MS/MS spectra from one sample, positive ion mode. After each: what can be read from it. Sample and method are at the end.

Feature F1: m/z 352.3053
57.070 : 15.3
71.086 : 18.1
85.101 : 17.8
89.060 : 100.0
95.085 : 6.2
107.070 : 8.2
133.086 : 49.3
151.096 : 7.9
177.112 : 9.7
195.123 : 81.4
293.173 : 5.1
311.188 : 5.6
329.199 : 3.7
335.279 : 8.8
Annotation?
Main product ions: 195.123 C8H19O5+, 85.101 C6H13+, 71.086 C5H11+. Likely formula C18H38O5 ([M+NH4]+, ion C18H42NO5+). Class: Organooxygen compounds. Estimated probability 0.96. RT = 6.2 min.
Candidates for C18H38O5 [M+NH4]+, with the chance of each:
- 2-[2-[2-(2-decoxyethoxy)ethoxy]ethoxy]ethanol, CCCCCCCCCCOCCOCCOCCOCCO, p=0.37
- 2-[2-[2-[2-(8-methylnonoxy)ethoxy]ethoxy]ethoxy]ethanol, CC(C)CCCCCCCOCCOCCOCCOCCO, p=0.05
- none of these, p=0.58

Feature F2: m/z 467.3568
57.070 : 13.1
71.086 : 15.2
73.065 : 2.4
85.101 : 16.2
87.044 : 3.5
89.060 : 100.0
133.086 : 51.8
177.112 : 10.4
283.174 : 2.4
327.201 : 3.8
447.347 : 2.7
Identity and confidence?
Peaks explained: 89.060 C4H9O2+, 85.101 C6H13+. Likely formula C24H50O8 ([M+H]+, ion C24H51O8+). Class: Organooxygen compounds. Estimated probability 0.98. RT = 6.2 min.
Candidates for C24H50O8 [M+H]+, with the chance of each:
- CCCCCCCCCCOCCOCCOCCOCCOCCOCCOCCO, p=0.47
- none of these, p=0.53

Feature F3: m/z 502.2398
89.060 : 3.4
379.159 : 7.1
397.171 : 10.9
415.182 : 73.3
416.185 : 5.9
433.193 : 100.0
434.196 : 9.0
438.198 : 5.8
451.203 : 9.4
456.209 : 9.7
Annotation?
No confident match or formula. RT = 6.2 min

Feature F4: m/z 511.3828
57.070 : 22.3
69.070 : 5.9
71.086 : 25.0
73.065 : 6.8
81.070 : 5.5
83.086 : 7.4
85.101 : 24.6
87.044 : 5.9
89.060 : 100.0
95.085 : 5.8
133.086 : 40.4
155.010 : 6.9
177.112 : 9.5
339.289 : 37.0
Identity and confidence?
Fragment formulas: 89.060 C4H9O2+, 71.086 C5H11+. Likely formula C26H54O9 ([M+H]+, ion C26H55O9+). Class: Organooxygen compounds. Estimated probability 0.93. RT = 6.2 min.
Candidates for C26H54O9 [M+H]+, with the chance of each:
- CCCCCCCCCCOCCOCCOCCOCCOCCOCCOCCOCCO, p=0.43
- none of these, p=0.57

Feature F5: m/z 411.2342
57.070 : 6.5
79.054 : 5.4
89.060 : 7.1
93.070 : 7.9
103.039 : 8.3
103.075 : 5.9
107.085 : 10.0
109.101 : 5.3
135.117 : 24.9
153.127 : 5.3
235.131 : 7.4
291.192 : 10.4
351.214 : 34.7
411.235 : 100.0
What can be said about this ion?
Fragment formulas: 351.214 C18H32NaO5+, 135.117 C10H15+. Likely formula C20H36O7 ([M+Na]+, ion C20H36NaO7+). Estimated probability 0.97. RT = 6.3 min

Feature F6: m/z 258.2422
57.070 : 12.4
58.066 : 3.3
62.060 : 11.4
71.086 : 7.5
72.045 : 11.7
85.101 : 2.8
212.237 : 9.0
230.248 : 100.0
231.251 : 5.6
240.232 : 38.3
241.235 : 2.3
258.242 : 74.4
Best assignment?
Fragment formulas: 240.232 C15H30NO+, 230.248 C14H32NO+, 72.045 C3H6NO+, 57.070 C4H9+. Likely formula C15H31NO2 ([M+H]+, ion C15H32NO2+). Class: Carboxylic acids and derivatives. Estimated probability 0.93. RT = 6.3 min.
Candidates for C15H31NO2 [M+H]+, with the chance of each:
- CCCCCCCCCCCCN(C=O)CCO (in silico), p=0.20
- none of these, p=0.80

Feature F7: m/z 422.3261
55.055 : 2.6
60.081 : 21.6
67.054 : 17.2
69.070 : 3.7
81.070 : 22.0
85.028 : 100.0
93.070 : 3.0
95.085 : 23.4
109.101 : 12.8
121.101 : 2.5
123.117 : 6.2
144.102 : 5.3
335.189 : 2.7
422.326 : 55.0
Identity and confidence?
Peaks explained: 95.085 C7H11+, 85.028 C4H5O2+, 81.070 C6H9+. CAR 18:3, C25H43NO4, [M+H]+; acylcarnitine by its class-specific fragments. The chain is known only by its carbons and double bonds. RT = 6.3 min

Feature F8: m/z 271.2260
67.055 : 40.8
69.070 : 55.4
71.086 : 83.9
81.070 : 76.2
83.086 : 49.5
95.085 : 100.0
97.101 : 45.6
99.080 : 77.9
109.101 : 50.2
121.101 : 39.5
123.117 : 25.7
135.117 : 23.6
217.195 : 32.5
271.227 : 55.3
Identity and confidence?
Assigned ions: 95.085 C7H11+, 71.086 C5H11+. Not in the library, but it fragments like FA 18:2;O offset by -26.0157 = -C2H2. So [M+H]+ of C16H30O3. Likely change: C2H2 fewer. The link is tentative. RT = 6.3 min

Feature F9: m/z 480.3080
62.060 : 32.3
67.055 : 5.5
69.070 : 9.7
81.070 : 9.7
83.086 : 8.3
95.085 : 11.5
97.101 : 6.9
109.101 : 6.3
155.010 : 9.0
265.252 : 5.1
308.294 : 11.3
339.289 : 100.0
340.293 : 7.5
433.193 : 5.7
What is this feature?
Fragments: 339.289 C21H39O3+, 308.294 C20H38NO+, 95.085 C7H11+, 81.070 C6H9+, 69.070 C5H9+, 62.060 C2H8NO+. Lipid: LPE 18:1 (C23H46NO7P, [M+H]+). Double-bond position and branching are not determined. RT = 6.3 min

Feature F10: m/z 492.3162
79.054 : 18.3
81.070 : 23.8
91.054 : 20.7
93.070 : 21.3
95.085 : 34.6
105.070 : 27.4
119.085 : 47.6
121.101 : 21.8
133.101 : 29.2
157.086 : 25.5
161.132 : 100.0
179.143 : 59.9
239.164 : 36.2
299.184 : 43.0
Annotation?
Likely formula C24H42O9 ([M+NH4]+, ion C24H46NO9+). Estimated probability 0.96. RT = 6.3 min

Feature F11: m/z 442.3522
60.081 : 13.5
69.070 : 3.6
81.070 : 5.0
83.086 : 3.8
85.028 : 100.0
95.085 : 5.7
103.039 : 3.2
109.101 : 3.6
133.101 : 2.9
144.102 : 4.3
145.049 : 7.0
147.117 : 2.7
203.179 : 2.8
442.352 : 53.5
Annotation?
Lipid: CAR 18:1;O (C25H47NO5, [M+H]+). The places of the oxygens and of any double bond are not determined. RT = 6.4 min

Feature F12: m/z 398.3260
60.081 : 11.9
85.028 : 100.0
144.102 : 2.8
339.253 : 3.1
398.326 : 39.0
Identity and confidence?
Assigned ions: 85.028 C4H5O2+, 60.081 C3H10N+. The ion is C23H44NO4+. Class: Fatty Acyls. Estimated probability 1.00. RT = 6.4 min

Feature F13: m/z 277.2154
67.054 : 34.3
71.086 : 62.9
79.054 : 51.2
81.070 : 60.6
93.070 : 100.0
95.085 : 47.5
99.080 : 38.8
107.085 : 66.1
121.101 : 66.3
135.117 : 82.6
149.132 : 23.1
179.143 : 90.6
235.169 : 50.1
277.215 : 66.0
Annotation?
Main product ions: 179.143 C12H19O+, 135.117 C10H15+, 107.085 C8H11+, 93.070 C7H9+, 81.070 C6H9+, 71.086 C5H11+. The ion is C18H29O2+. Estimated probability 1.00. RT = 6.4 min

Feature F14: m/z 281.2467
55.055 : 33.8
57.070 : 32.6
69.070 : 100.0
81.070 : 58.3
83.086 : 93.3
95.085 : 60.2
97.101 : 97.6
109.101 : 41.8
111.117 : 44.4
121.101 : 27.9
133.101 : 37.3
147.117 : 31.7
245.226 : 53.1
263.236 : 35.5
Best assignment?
Main product ions: 97.101 C7H13+, 69.070 C5H9+. The ion is C18H33O2+. Class: Fatty Acyls. Estimated probability 1.00. RT = 6.4 min

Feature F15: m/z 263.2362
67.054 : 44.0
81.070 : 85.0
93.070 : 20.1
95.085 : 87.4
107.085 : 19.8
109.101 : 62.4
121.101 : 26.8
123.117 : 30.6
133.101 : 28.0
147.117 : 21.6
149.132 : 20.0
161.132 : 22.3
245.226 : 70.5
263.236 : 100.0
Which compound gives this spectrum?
The ion is C18H31O+. Class: Fatty Acyls. Estimated probability 1.00. RT = 6.4 min

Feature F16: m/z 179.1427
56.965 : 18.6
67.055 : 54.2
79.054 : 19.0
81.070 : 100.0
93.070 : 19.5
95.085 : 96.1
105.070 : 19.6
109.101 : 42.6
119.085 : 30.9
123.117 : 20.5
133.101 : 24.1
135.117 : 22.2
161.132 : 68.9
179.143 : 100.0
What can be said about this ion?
Main product ions: 161.132 C12H17+, 95.085 C7H11+, 81.070 C6H9+. The ion is C12H19O+. Estimated probability 1.00. RT = 6.4 min

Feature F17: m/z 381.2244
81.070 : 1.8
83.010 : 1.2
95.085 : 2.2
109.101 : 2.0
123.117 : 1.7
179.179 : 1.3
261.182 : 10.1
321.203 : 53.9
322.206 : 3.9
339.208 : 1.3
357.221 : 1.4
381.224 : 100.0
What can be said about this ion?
Fragments: 321.203 C17H30NaO4+, 261.182 C15H26NaO2+. Likely formula C19H34O6 ([M+Na]+, ion C19H34NaO6+). Estimated probability 0.99. RT = 6.4 min

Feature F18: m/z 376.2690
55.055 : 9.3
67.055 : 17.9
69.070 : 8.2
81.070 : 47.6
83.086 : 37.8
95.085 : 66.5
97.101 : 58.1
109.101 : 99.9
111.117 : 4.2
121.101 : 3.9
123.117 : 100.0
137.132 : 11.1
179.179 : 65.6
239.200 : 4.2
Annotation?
Fragment formulas: 179.179 C13H23+, 123.117 C9H15+, 109.101 C8H13+, 95.085 C7H11+. Likely formula C19H34O6 ([M+NH4]+, ion C19H38NO6+). Estimated probability 0.99. RT = 6.5 min.
Candidates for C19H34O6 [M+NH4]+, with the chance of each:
- (8,10-diacetyloxy-5,7,9-trimethyldecyl) acetate, CC(=O)OCCCCC(C)CC(C)C(OC(C)=O)C(C)COC(C)=O, p=0.08
- 2,2-bis(acetyloxymethyl)undecyl acetate, CCCCCCCCCC(COC(C)=O)(COC(C)=O)COC(C)=O, p=0.06
- CCCCCCCCCCC(OC(C)=O)C(COC(C)=O)OC(C)=O (in silico), p=0.03
- none of these, p=0.83

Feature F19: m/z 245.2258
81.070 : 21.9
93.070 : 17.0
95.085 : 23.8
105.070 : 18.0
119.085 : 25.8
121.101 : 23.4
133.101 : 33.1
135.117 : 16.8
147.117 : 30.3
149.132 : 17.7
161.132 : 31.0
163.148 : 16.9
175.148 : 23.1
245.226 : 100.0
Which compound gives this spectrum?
The ion is C18H29+. Estimated probability 1.00. Possibly an in-source product of F14. RT = 6.5 min

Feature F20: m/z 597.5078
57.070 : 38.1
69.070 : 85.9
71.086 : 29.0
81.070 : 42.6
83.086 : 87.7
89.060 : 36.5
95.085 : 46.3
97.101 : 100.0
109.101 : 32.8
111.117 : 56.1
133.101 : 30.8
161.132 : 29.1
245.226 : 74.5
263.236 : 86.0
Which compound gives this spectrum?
Fragments: 263.236 C18H31O+, 97.101 C7H13+, 83.086 C6H11+. The ion is C36H69O6+. Class: Fatty Acyls. Estimated probability 0.92. RT = 6.5 min

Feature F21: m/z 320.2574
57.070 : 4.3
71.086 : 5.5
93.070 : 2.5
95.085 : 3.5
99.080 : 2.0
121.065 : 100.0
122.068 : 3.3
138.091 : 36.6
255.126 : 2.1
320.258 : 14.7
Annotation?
Peaks explained: 138.091 C8H12NO+, 121.065 C8H9O+. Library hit: CCCCCCCCCCCC(=O)NCCc1ccc(O)cc1; C20H33NO2; [M+H]+. Branching and double-bond position are not determined by this spectrum. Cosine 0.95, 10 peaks. RT = 6.5 min

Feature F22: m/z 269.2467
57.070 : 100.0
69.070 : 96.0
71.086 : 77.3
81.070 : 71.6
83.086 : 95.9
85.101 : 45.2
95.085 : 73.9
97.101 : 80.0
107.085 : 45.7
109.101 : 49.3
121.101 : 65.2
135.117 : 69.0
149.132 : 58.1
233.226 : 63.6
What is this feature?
The ion is C17H33O2+. Class: Fatty Acyls. Estimated probability 1.00. RT = 6.5 min.
Candidates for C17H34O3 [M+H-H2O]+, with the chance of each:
- methyl 7-hydroxyhexadecanoate, CCCCCCCCCC(O)CCCCCC(=O)OC, p=0.07
- methyl 10-hydroxyhexadecanoate, CCCCCCC(O)CCCCCCCCC(=O)OC, p=0.07
- methyl 8-hydroxyhexadecanoate, CCCCCCCCC(O)CCCCCCC(=O)OC, p=0.06
- methyl 6-hydroxyhexadecanoate, CCCCCCCCCCC(O)CCCCC(=O)OC, p=0.05
- methyl 9-hydroxyhexadecanoate, CCCCCCCC(O)CCCCCCCC(=O)OC, p=0.03
- none of these, p=0.72

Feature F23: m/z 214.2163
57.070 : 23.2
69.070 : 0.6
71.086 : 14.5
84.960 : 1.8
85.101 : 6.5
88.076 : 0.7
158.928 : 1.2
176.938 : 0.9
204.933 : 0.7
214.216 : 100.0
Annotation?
Fragment formulas: 85.101 C6H13+, 71.086 C5H11+, 57.070 C4H9+. The ion is C13H28NO+. Estimated probability 1.00. RT = 6.6 min

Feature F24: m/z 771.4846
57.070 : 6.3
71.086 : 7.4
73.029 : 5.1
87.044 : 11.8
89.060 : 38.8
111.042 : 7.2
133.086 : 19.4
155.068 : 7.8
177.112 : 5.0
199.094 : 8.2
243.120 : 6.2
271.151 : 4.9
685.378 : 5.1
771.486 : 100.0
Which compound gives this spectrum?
Assigned ions: 199.094 C8H16NaO4+, 89.060 C4H9O2+, 87.044 C4H7O2+. Likely formula C39H72O13 ([M+Na]+, ion C39H72NaO13+). Estimated probability 0.97. RT = 6.7 min.
Candidates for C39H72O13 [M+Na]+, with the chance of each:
- CCCCCCC(C)(C)c1ccc(OCCOCCOCCOCCOCCOCCOCCOCCOCCOCCOCCOCCO)cc1, p=0.14
- CCCCCCCCCc1ccc(OCCOCCOCCOCCOCCOCCOCCOCCOCCOCCOCCOCCO)cc1, p=0.11
- none of these, p=0.75

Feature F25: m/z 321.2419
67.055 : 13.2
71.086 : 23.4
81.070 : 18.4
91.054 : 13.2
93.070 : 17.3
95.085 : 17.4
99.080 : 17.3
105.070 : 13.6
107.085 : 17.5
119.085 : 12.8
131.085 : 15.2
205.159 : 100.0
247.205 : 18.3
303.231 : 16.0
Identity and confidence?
Main product ions: 205.159 C14H21O+, 81.070 C6H9+, 71.086 C5H11+. Likely formula C20H32O3 ([M+H]+, ion C20H33O3+). Estimated probability 0.80. RT = 6.7 min

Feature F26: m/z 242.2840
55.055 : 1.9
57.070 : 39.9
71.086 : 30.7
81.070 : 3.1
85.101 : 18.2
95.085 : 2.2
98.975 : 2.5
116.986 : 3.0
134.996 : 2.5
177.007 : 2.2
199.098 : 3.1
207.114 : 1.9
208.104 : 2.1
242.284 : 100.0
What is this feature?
Main product ions: 85.101 C6H13+, 71.086 C5H11+, 57.070 C4H9+, 55.055 C4H7+. The ion is C16H36N+. Class: Organonitrogen compounds. Estimated probability 1.00. RT = 6.7 min

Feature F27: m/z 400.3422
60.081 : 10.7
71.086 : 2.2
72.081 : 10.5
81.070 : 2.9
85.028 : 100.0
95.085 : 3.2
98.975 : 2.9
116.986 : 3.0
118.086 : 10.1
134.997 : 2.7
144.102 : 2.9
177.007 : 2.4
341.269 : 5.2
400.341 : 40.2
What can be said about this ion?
Fragment formulas: 118.086 C5H12NO2+, 85.028 C4H5O2+, 72.081 C4H10N+, 60.081 C3H10N+. Level 3: CAR 16:0 | C23H45NO4 | [M+H]+. The spectrum gives chain length, not branching or attachment site. RT = 6.8 min

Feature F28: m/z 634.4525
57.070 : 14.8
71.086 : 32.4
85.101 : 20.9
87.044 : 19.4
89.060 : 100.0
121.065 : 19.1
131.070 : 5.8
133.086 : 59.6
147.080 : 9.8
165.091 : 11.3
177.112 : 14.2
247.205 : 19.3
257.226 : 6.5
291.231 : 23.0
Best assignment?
Fragment formulas: 291.231 C19H31O2+, 89.060 C4H9O2+, 85.101 C6H13+, 71.086 C5H11+. Neutral formula C33H60O10 ([M+NH4]+); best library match Nonoxynol-9, SMILES CCCCCCCCCc1ccc(OCCOCCOCCOCCOCCOCCOCCOCCOCCO)cc1. Stereochemistry is not determined. Compound class: Benzenoids > Phenol ethers. RT = 6.8 min

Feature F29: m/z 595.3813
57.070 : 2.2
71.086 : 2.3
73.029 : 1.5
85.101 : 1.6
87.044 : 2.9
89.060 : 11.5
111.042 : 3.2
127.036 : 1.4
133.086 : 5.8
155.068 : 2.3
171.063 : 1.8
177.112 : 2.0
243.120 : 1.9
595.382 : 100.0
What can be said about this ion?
Assigned ions: 243.120 C10H20NaO5+, 155.068 C6H12NaO3+, 111.042 C4H8NaO2+, 87.044 C4H7O2+, 71.086 C5H11+, 57.070 C4H9+. Likely formula C31H56O9 ([M+Na]+, ion C31H56NaO9+). Class: Benzene and substituted derivatives. Estimated probability 0.97. RT = 6.8 min.
Candidates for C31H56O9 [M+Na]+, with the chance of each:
- CCCCCCC(C)(C)c1ccc(OCCOCCOCCOCCOCCOCCOCCOCCO)cc1, p=0.20
- CCCCCCCCCc1ccc(OCCOCCOCCOCCOCCOCCOCCOCCO)cc1, p=0.07
- none of these, p=0.73

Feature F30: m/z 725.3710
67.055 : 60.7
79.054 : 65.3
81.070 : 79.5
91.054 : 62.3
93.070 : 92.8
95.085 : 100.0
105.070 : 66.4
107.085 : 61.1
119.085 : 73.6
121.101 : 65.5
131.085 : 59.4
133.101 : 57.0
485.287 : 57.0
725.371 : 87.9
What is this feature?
Level 4: C37H56O14 | [M+H]+. RT = 6.8 min

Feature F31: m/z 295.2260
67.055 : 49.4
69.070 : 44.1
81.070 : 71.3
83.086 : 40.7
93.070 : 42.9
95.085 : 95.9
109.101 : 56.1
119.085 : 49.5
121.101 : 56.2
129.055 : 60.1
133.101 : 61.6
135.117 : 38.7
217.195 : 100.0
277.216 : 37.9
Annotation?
Fragment formulas: 217.195 C16H25+, 95.085 C7H11+. The ion is C18H31O3+. Estimated probability 0.99. RT = 6.8 min

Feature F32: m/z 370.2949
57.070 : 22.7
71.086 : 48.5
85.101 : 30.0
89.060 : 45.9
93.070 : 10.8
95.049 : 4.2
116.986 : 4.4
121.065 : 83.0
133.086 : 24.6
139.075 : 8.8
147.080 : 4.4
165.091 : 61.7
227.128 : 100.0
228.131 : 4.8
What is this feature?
Assigned ions: 227.128 C12H19O4+, 121.065 C8H9O+. Likely formula C21H36O4 ([M+NH4]+, ion C21H40NO4+). Class: Phenol ethers. Estimated probability 0.96. RT = 6.8 min.
Candidates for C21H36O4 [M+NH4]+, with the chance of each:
- CCCCCCC(C)(C)c1ccc(OCCOCCOCCO)cc1, p=0.29
- none of these, p=0.71

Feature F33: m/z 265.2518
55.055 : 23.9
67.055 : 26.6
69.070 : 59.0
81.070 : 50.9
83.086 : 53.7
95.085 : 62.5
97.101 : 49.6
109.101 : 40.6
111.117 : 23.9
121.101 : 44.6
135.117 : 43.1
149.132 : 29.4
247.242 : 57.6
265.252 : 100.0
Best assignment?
Assigned ions: 247.242 C18H31+, 95.085 C7H11+, 69.070 C5H9+. The ion is C18H33O+. Class: Fatty Acyls. Estimated probability 1.00. RT = 6.9 min

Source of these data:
Species: Homo sapiens
Acquired on: Q Exactive
Study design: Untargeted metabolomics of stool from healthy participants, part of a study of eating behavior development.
Material: stool
Clinical group: healthy
Method: C18 RP-UHPLC, Q Exactive, positive mode
Extract: ethanol-water (9:1)
Title: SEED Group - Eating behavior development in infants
Keywords: Metabolomics
